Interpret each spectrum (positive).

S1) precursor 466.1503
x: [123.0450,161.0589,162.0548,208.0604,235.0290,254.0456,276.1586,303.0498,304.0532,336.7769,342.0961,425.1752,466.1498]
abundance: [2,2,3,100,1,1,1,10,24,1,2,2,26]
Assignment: No confident match or formula. It comes off at 3.8 min.

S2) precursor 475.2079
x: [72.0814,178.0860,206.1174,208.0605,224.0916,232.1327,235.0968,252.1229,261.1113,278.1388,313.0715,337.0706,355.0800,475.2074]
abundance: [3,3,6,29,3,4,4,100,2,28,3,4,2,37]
ion: [null,null,"C12H16NO2+","C10H10NO4+",null,"C14H18NO2+",null,"C13H18NO4+",null,"C15H20NO4+",null,null,null,"C24H31N2O8+ precursor"]
Assignment: Likely formula C24H30N2O8 ([M+H]+, ion C24H31N2O8+). It comes off at 3.8 min.

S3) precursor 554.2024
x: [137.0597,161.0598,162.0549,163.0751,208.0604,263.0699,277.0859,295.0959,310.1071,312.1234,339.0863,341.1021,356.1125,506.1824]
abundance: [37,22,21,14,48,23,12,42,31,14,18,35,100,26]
ion: ["C8H9O2+","C10H9O2+","C9H8NO2+","C10H11O2+","C10H10NO4+","C17H11O3+","C18H13O3+","C18H15O4+","C18H16NO4+","C18H18NO4+","C19H15O6+","C19H17O6+","C19H18NO6+","C28H28NO8+ (CH4O2 lost)"]
Assignment: Likely formula C29H31NO10 ([M+H]+, ion C29H32NO10+). It comes off at 3.8 min.

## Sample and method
Species: Baptisia
Mass spectrometer: Orbitrap Fusion
Run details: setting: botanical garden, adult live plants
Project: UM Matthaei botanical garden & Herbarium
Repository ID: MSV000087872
